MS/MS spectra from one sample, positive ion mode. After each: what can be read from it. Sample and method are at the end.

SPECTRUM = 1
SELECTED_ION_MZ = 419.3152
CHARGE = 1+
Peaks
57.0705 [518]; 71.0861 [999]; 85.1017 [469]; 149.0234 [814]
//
Unassigned. Retention time: 16.6 min.

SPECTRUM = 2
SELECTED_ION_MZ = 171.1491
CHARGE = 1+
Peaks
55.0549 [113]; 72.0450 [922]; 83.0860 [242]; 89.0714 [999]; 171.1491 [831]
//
Likely formula C9H18N2O ([M+H]+, ion C9H19N2O+). Retention time: 16.6 min.
Chance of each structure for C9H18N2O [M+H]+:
- 3-Cyclohexyl-1,1-dimethylurea, CN(C)C(=O)NC1CCCCC1: 0.28
- none of these: 0.72
Peak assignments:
- 55.0549: C4H7+ (loss of C5H12N2O)
- 72.0450: C3H6NO+ (loss of C6H13N)
- 83.0860: C6H11+ (loss of C3H8N2O)
- 89.0714: C3H9N2O+ (loss of C6H10)
- 171.1491: precursor

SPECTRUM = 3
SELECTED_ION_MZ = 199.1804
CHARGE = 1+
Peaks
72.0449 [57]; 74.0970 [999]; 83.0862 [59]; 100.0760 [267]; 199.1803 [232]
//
Likely formula C11H22N2O ([M+H]+, ion C11H23N2O+). Class: Organic carbonic acids and derivatives. Retention time: 16.6 min.
Chance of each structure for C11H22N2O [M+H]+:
- 3-cyclohexyl-1,1-diethylurea, CCN(CC)C(=O)NC1CCCCC1: 0.20
- none of these: 0.80
Peak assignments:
- 72.0449: C3H6NO+ (loss of C8H17N)
- 74.0970: C4H12N+ (loss of C7H11NO)
- 83.0862: C6H11+ (loss of C5H12N2O)
- 100.0760: C5H10NO+ (loss of C6H13N)
- 199.1803: precursor

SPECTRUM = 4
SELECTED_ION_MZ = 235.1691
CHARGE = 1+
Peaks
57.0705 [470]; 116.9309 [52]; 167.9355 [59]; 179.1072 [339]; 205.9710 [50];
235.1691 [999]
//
Likely formula C15H22O2 ([M+H]+, ion C15H23O2+). Retention time: 16.7 min.
Chance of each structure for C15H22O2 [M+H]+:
- 3,5-Ditert-butyl-4-hydroxybenzaldehyde, CC(C)(C)c1cc(C=O)cc(C(C)(C)C)c1O: 0.38
- 3,5-Di-tert-butylsalicylaldehyde, CC(C)(C)c1cc(C=O)c(O)c(C(C)(C)C)c1: 0.06
- none of these: 0.56
Peak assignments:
- 57.0705: C4H9+ (loss of C11H14O2)
- 179.1072: C11H15O2+ (loss of C4H8)
- 235.1691: precursor

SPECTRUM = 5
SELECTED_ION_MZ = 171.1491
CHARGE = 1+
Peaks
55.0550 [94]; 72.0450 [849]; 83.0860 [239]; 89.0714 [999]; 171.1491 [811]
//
Likely formula C9H18N2O ([M+H]+, ion C9H19N2O+). Retention time: 16.7 min.
Chance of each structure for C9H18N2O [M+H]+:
- 3-Cyclohexyl-1,1-dimethylurea, CN(C)C(=O)NC1CCCCC1: 0.28
- none of these: 0.72
Peak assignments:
- 55.0550: C4H7+ (loss of C5H12N2O)
- 72.0450: C3H6NO+ (loss of C6H13N)
- 83.0860: C6H11+ (loss of C3H8N2O)
- 89.0714: C3H9N2O+ (loss of C6H10)
- 171.1491: precursor

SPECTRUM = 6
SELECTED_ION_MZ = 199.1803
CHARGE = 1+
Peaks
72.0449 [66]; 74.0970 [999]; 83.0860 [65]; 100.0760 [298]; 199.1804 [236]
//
Likely formula C11H22N2O ([M+H]+, ion C11H23N2O+). Retention time: 16.7 min.
Chance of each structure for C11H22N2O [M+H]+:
- 3-cyclohexyl-1,1-diethylurea, CCN(CC)C(=O)NC1CCCCC1: 0.20
- none of these: 0.80
Peak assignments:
- 72.0449: C3H6NO+ (loss of C8H17N)
- 74.0970: C4H12N+ (loss of C7H11NO)
- 83.0860: C6H11+ (loss of C5H12N2O)
- 100.0760: C5H10NO+ (loss of C6H13N)
- 199.1804: precursor

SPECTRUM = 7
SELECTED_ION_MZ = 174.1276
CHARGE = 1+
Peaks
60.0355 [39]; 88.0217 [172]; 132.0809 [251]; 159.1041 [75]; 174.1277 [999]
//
Likely formula C12H15N ([M+H]+, ion C12H16N+). Retention time: 16.8 min.
Chance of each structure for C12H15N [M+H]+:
- 2,2,4-Trimethyl-1,2-dihydroquinoline, CC1=CC(C)(C)Nc2ccccc21: 0.27
- none of these: 0.73
Peak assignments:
- 132.0809: C9H10N+ (loss of C3H6)
- 159.1041: C11H13N+•
- 174.1277: precursor

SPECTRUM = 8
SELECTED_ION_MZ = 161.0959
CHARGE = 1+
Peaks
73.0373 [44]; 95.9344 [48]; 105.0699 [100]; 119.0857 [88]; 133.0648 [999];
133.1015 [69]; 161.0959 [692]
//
Ion formula C11H13O+; adduct and structure open. Retention time: 16.8 min.
Peak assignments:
- 105.0699: C8H9+ (loss of C3H4O)
- 119.0857: C9H11+ (loss of C2H2O)
- 133.0648: C9H9O+ (loss of C2H4)
- 133.1015: C10H13+ (loss of CO)
- 161.0959: precursor

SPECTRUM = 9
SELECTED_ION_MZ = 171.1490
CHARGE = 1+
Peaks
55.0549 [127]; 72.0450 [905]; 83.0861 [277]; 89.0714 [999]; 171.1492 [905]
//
Likely formula C9H18N2O ([M+H]+, ion C9H19N2O+). Retention time: 16.8 min.
Chance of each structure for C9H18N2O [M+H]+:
- 3-Cyclohexyl-1,1-dimethylurea, CN(C)C(=O)NC1CCCCC1: 0.28
- none of these: 0.72
Peak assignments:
- 55.0549: C4H7+ (loss of C5H12N2O)
- 72.0450: C3H6NO+ (loss of C6H13N)
- 83.0861: C6H11+ (loss of C3H8N2O)
- 89.0714: C3H9N2O+ (loss of C6H10)
- 171.1492: precursor

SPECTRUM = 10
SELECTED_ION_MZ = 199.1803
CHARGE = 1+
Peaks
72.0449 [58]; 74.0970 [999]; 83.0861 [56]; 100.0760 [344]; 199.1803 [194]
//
Likely formula C11H22N2O ([M+H]+, ion C11H23N2O+). Retention time: 16.8 min.
Chance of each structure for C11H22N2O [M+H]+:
- 3-cyclohexyl-1,1-diethylurea, CCN(CC)C(=O)NC1CCCCC1: 0.20
- none of these: 0.80
Peak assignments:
- 72.0449: C3H6NO+ (loss of C8H17N)
- 74.0970: C4H12N+ (loss of C7H11NO)
- 83.0861: C6H11+ (loss of C5H12N2O)
- 100.0760: C5H10NO+ (loss of C6H13N)
- 199.1803: precursor

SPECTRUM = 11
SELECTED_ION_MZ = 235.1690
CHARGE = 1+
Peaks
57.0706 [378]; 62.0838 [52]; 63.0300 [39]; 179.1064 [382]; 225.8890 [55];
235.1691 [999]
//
Likely formula C15H22O2 ([M+H]+, ion C15H23O2+). Retention time: 16.8 min.
Chance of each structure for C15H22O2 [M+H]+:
- 3,5-Ditert-butyl-4-hydroxybenzaldehyde, CC(C)(C)c1cc(C=O)cc(C(C)(C)C)c1O: 0.34
- 3,5-Di-tert-butylsalicylaldehyde, CC(C)(C)c1cc(C=O)c(O)c(C(C)(C)C)c1: 0.06
- none of these: 0.60
Peak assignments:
- 57.0706: C4H9+ (loss of C11H14O2)
- 179.1064: C11H15O2+ (loss of C4H8)
- 235.1691: precursor

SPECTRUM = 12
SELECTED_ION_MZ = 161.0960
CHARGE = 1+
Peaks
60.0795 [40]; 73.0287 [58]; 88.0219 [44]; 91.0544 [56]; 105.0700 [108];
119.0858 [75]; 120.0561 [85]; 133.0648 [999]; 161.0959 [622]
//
Ion formula C11H13O+; adduct and structure open. Retention time: 16.9 min.
Chance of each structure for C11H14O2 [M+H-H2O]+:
- 3-(4-ethylphenyl)propanoic Acid, CCc1ccc(CCC(=O)O)cc1: 0.06
- Ethyl 3-phenylpropionate, CCOC(=O)CCc1ccccc1: 0.06
- none of these: 0.88
Peak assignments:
- 91.0544: C7H7+ (loss of C4H6O)
- 105.0700: C8H9+ (loss of C3H4O)
- 119.0858: C9H11+ (loss of C2H2O)
- 133.0648: C9H9O+ (loss of C2H4)
- 161.0959: precursor

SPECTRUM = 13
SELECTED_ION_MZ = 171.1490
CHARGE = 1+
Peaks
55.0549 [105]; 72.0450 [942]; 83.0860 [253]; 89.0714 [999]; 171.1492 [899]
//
Likely formula C9H18N2O ([M+H]+, ion C9H19N2O+). Retention time: 16.9 min.
Chance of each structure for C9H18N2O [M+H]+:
- 3-Cyclohexyl-1,1-dimethylurea, CN(C)C(=O)NC1CCCCC1: 0.28
- none of these: 0.72
Peak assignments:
- 55.0549: C4H7+ (loss of C5H12N2O)
- 72.0450: C3H6NO+ (loss of C6H13N)
- 83.0860: C6H11+ (loss of C3H8N2O)
- 89.0714: C3H9N2O+ (loss of C6H10)
- 171.1492: precursor

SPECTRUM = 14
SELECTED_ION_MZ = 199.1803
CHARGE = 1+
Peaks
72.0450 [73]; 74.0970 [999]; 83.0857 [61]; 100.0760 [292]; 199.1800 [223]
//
Likely formula C11H22N2O ([M+H]+, ion C11H23N2O+). Retention time: 16.9 min.
Chance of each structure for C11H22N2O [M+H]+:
- 3-cyclohexyl-1,1-diethylurea, CCN(CC)C(=O)NC1CCCCC1: 0.20
- none of these: 0.80
Peak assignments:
- 72.0450: C3H6NO+ (loss of C8H17N)
- 74.0970: C4H12N+ (loss of C7H11NO)
- 83.0857: C6H11+ (loss of C5H12N2O)
- 100.0760: C5H10NO+ (loss of C6H13N)
- 199.1800: precursor

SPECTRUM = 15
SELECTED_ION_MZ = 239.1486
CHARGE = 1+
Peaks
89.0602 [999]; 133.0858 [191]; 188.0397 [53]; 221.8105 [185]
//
Likely formula C10H22O6 ([M+H]+, ion C10H23O6+). Retention time: 16.9 min.
Chance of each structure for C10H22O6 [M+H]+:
- pentaethylene glycol, OCCOCCOCCOCCOCCO: 0.46
- none of these: 0.54
Peak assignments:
- 89.0602: C4H9O2+ (loss of C6H14O4)
- 133.0858: C6H13O3+ (loss of C4H10O3)

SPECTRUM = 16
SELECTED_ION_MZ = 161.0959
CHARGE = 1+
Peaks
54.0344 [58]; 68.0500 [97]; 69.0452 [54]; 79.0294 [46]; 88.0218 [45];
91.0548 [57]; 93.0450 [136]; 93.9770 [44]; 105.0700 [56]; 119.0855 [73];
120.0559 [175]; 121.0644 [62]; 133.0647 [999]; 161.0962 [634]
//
Ion formula C11H13O+; adduct and structure open. Retention time: 17.0 min.
Chance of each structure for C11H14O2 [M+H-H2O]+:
- 3-(4-ethylphenyl)propanoic Acid, CCc1ccc(CCC(=O)O)cc1: 0.06
- Ethyl 3-phenylpropionate, CCOC(=O)CCc1ccccc1: 0.06
- none of these: 0.88
Peak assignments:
- 91.0548: C7H7+ (loss of C4H6O)
- 105.0700: C8H9+ (loss of C3H4O)
- 119.0855: C9H11+ (loss of C2H2O)
- 121.0644: C8H9O+ (loss of C3H4)
- 133.0647: C9H9O+ (loss of C2H4)
- 161.0962: precursor

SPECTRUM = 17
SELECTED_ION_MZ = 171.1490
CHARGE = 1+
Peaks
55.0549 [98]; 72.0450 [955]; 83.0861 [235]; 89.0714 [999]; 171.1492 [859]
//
Likely formula C9H18N2O ([M+H]+, ion C9H19N2O+). Retention time: 17.0 min.
Chance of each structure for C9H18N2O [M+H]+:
- 3-Cyclohexyl-1,1-dimethylurea, CN(C)C(=O)NC1CCCCC1: 0.28
- none of these: 0.72
Peak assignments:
- 55.0549: C4H7+ (loss of C5H12N2O)
- 72.0450: C3H6NO+ (loss of C6H13N)
- 83.0861: C6H11+ (loss of C3H8N2O)
- 89.0714: C3H9N2O+ (loss of C6H10)
- 171.1492: precursor

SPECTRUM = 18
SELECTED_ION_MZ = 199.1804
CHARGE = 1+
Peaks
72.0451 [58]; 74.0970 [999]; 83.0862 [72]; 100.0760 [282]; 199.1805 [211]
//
Likely formula C11H22N2O ([M+H]+, ion C11H23N2O+). Retention time: 17.0 min.
Chance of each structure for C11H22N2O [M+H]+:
- 3-cyclohexyl-1,1-diethylurea, CCN(CC)C(=O)NC1CCCCC1: 0.20
- none of these: 0.80
Peak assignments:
- 72.0451: C3H6NO+ (loss of C8H17N)
- 74.0970: C4H12N+ (loss of C7H11NO)
- 83.0862: C6H11+ (loss of C5H12N2O)
- 100.0760: C5H10NO+ (loss of C6H13N)
- 199.1805: precursor

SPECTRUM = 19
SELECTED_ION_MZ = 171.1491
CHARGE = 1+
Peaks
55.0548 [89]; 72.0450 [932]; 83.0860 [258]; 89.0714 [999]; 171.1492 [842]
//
Likely formula C9H18N2O ([M+H]+, ion C9H19N2O+). Retention time: 17.1 min.
Chance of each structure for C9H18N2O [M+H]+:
- 3-Cyclohexyl-1,1-dimethylurea, CN(C)C(=O)NC1CCCCC1: 0.28
- none of these: 0.72
Peak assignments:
- 55.0548: C4H7+ (loss of C5H12N2O)
- 72.0450: C3H6NO+ (loss of C6H13N)
- 83.0860: C6H11+ (loss of C3H8N2O)
- 89.0714: C3H9N2O+ (loss of C6H10)
- 171.1492: precursor

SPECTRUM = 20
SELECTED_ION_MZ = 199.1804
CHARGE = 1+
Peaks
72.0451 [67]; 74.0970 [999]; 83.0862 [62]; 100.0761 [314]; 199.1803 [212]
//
Likely formula C11H22N2O ([M+H]+, ion C11H23N2O+). Class: Organic carbonic acids and derivatives. Retention time: 17.1 min.
Chance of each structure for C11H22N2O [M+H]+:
- 3-cyclohexyl-1,1-diethylurea, CCN(CC)C(=O)NC1CCCCC1: 0.20
- none of these: 0.80
Peak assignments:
- 72.0451: C3H6NO+ (loss of C8H17N)
- 74.0970: C4H12N+ (loss of C7H11NO)
- 83.0862: C6H11+ (loss of C5H12N2O)
- 100.0761: C5H10NO+ (loss of C6H13N)
- 199.1803: precursor

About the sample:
Mass spectrometer: Q Exactive HF
Method: native metabolomics, Q Exactive HF
Run type: blank
Project: 20220712- Native metabolomics
